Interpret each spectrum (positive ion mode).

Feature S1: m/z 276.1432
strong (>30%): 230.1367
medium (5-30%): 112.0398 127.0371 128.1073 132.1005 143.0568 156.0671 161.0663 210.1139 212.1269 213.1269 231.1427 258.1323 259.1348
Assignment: Composition C12H22NO6+; not identified further. Likely class: Carboxylic acids and derivatives. (p = 1.00). Retention 0.4 min.
Possible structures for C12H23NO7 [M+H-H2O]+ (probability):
CC(C)CC(NCC(=O)C(O)C(O)C(O)CO)C(=O)O, p=0.17
CC(C)CC(NC(C=O)C(O)C(O)C(O)CO)C(=O)O, p=0.16
not listed, p=0.67
Fragment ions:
112.0398 C5H6NO2+ loss of C7H16O4
127.0371 C6H7O3+ loss of C6H15NO3
128.1073 C7H14NO+ loss of C5H8O5
132.1005 C6H14NO2+ loss of C6H8O4
212.1269 C11H18NO3+ loss of CH2O2 + H2O
230.1367 C11H20NO4+ loss of CH2O2
258.1323 C12H20NO5+ loss of H2O

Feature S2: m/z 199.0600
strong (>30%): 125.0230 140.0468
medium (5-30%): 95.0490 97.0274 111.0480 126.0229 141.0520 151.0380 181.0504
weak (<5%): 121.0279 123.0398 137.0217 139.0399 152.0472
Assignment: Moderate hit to Syringic acid, COc1cc(C(=O)O)cc(OC)c1O; C9H10O5 as [M+H]+. The formula is firmer than the structure. (Benzenoids > Benzene and substituted derivatives). Retention 2.5 min.
Fragment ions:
95.0490 C6H7O+ loss of C3H4O4
97.0274 C5H5O2+ loss of C4H6O3
121.0279 C7H5O2+ loss of C2H6O3
125.0230 C6H5O3+ loss of C3H6O2
181.0504 C9H9O4+ loss of H2O

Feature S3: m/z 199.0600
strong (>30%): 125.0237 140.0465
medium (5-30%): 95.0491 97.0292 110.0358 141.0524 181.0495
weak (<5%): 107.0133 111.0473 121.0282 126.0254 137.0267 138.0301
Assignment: [M+H]+ of C9H10O5. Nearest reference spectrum Syringic acid, COc1cc(C(=O)O)cc(OC)c1O; the fit is partial, so an isomer is as likely. Belongs to Benzenoids / Benzene and substituted derivatives. Retention 2.5 min.
Fragment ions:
95.0491 C6H7O+ loss of C3H4O4
97.0292 C5H5O2+ loss of C4H6O3
121.0282 C7H5O2+ loss of C2H6O3
125.0237 C6H5O3+ loss of C3H6O2
181.0495 C9H9O4+ loss of H2O

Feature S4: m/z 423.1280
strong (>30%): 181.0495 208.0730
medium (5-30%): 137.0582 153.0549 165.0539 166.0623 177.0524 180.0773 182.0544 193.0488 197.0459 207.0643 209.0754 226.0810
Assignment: Likely formula C20H22O10 ([M+H]+, ion C20H23O10+). (p = 0.96). Retention 3.5 min.
Possible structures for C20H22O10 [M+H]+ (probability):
COc1cc(C(=O)C(CO)Oc2c(OC)cc(C(=O)O)cc2OC)cc(OC)c1O, p=0.47
not listed, p=0.53
Fragment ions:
137.0582 C8H9O2+
153.0549 C8H9O3+
165.0539 C9H9O3+
177.0524 C10H9O3+
181.0495 C9H9O4+
193.0488 C10H9O4+
207.0643 C11H11O4+

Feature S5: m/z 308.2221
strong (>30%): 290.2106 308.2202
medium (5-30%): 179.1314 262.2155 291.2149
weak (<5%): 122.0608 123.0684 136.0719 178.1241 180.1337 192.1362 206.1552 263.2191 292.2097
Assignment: Likely formula C18H29NO3 ([M+H]+, ion C18H30NO3+). Likely class: Pyridines and derivatives. (p = 1.00). Retention 3.9 min.
Fragment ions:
192.1362 C12H18NO+ loss of C6H12O2
262.2155 C17H28NO+ loss of CH2O2
290.2106 C18H28NO2+ loss of H2O
308.2202 precursor

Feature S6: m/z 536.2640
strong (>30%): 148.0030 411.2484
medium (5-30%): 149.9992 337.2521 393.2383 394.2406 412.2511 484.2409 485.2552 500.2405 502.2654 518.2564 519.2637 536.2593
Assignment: Likely formula C26H43NO7S ([M+Na]+, ion C26H43NNaO7S+). Likely class: Steroids and steroid derivatives. (p = 0.95). Retention 4.0 min.
Possible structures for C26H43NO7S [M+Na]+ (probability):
CC(CCC(=O)NCCS(=O)(=O)O)C1CCC2C3C(OO)C=C4CC(O)CCC4(C)C3CCC12C (in silico), p=0.07
CC(CCC(=O)NCCS(=O)(=O)O)C1C=CC2C3C(O)C(O)C4CC(O)CCC4(C)C3CCC12C (in silico), p=0.04
CC(CCC(=O)NCCS(=O)(=O)O)C1CCC2C3C(O)C=C4CC(O)CCC4(C)C3CC(O)C12C (in silico), p=0.04
not listed, p=0.85
Fragment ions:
411.2484 C24H36NaO4+ loss of C2H7NO3S
518.2564 C26H41NNaO6S+ loss of H2O
536.2593 precursor

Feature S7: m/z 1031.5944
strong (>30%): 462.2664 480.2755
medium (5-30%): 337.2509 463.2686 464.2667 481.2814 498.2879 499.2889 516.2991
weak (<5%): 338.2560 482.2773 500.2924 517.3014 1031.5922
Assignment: Composition C52H91N2O14S2+; not identified further. Likely class: Steroids and steroid derivatives. (p = 1.00). Retention 4.3 min.
Possible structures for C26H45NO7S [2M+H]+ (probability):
Taurocholic acid, CC(CCC(=O)NCCS(=O)(=O)O)C1CCC2C3C(O)CC4CC(O)CCC4(C)C3CC(O)C12C, p=0.30
CC1CC(O)CC2CC(O)C3C(CC(O)C4(C)C(C(C)CCC(=O)NCCS(=O)(=O)O)CCC34)C12, p=0.03
not listed, p=0.67

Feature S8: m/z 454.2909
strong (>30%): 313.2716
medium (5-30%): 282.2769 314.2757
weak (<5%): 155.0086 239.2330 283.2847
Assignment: [M+H]+ of LPE 16:0, C21H44NO7P (rule-based lipid annotation). Branching and the place of the chain on the backbone are not determined. Retention 5.8 min.
Fragment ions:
282.2769 C18H36NO+ loss of C3H9O6P
313.2716 C19H37O3+ loss of C2H8NO4P

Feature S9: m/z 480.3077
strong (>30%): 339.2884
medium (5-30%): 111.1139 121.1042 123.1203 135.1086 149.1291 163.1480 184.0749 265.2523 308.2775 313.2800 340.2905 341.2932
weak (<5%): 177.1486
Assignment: Composition C23H47NO7P+; not identified further. Likely class: Glycerophospholipids. (p = 0.99). Retention 5.9 min.
Fragment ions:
163.1480 C12H19+
177.1486 C9H21O3+
184.0749 C12H10NO+
265.2523 C18H33O+
339.2884 C21H39O3+ loss of C2H8NO4P

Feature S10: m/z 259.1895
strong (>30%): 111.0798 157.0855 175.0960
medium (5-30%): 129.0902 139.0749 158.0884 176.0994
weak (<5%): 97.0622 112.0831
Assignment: Likely formula C14H26O4 ([M+H]+, ion C14H27O4+). Likely class: Fatty Acyls. (p = 0.97). Retention 6.1 min.
Fragment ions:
111.0798 C7H11O+ loss of C7H16O3
129.0902 C7H13O2+ loss of C7H14O2
139.0749 C8H11O2+ loss of C6H16O2
157.0855 C8H13O3+ loss of C6H14O
175.0960 C8H15O4+ loss of C6H12

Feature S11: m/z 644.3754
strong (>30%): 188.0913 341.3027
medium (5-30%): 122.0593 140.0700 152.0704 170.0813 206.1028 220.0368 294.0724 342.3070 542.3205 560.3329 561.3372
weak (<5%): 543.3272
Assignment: Likely formula C29H58NO12P ([M+H]+, ion C29H59NO12P+). Likely class: Glycerophospholipids. (p = 0.95). Retention 6.2 min.
Possible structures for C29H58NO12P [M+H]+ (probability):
CCCCCCCCCCCCCCCCCC(=O)OCC(O)COP(=O)(O)OCCNCC1(O)OCC(O)C(O)C1O, p=0.32
CCCCCCCCCCCCCCCCCC(=O)OC(CO)COP(=O)(O)OCCNCC1(O)OCC(O)C(O)C1O, p=0.17
not listed, p=0.51
Fragment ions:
122.0593 C7H8NO+
140.0700 C7H10NO2+
152.0704 C8H10NO2+
170.0813 C8H12NO3+
188.0913 C8H14NO4+
206.1028 C8H16NO5+
341.3027 C21H41O3+
560.3329 C28H51NO8P+ loss of CH8O4

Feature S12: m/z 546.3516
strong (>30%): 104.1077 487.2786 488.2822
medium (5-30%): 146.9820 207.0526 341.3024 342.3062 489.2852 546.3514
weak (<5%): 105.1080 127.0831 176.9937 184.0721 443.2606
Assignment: Tentative: LPC 18:0 (C26H54NO7P, [M+Na]+). Belongs to lysophosphatidylcholine. Retention 6.4 min.
Fragment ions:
104.1077 C5H14NO+
146.9820 C2H5NaO4P+
341.3024 C21H41O3+
487.2786 C23H45NaO7P+ loss of C3H9N
546.3514 precursor

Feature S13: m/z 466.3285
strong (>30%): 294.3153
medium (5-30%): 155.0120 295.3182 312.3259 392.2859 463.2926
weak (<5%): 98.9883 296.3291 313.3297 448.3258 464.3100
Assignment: Likely formula C23H48NO6P ([M+H]+, ion C23H49NO6P+). Likely class: Glycerophospholipids. (p = 0.95). Retention 6.5 min.
Possible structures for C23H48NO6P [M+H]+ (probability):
CCCCCCCCC=CCCCCCCCCNCCOP(=O)(O)OCC(O)CO (in silico), p=0.09
not listed, p=0.91
Fragment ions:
294.3153 C20H40N+ loss of C3H9O6P
312.3259 C20H42NO+ loss of C3H7O5P

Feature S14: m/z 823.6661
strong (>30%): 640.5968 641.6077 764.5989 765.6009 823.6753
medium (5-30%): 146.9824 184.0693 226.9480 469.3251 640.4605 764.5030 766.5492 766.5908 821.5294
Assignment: Likely formula C46H93N2O6P ([M+Na]+, ion C46H93N2NaO6P+). Likely class: Sphingolipids. (p = 0.92). Retention 8.8 min.
Fragment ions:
640.4605 C34H68NNaO6P+ loss of C12H25N

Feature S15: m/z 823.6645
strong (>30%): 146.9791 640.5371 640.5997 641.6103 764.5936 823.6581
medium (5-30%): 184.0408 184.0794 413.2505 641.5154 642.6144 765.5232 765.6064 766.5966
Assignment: Likely formula C46H93N2O6P ([M+Na]+, ion C46H93N2NaO6P+). Likely class: Sphingolipids. (p = 0.92). Retention 9.1 min.
Fragment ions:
413.2505 C19H39N2NaO4P+
764.5936 C43H84NNaO6P+ loss of C3H9N
765.6064 C44H87NaO6P+ loss of C2H6N2
823.6581 precursor

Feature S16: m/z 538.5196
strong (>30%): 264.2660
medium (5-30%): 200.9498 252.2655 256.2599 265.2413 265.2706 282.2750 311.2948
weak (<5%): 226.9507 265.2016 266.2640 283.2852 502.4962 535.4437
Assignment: Lipid: Cer 18:1;O2/16:0 (C34H67NO3, [M+H]+). Double-bond positions are not determined. Retention 9.4 min.
Fragment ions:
252.2655 C17H34N+
264.2660 C18H34N+
311.2948 C20H39O2+

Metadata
Source given for the study: animalia
Instrument: maXis
Preparation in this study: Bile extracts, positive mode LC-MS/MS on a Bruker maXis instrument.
Method: positive mode LC-MS/MS, maXis
Material: bile
Study: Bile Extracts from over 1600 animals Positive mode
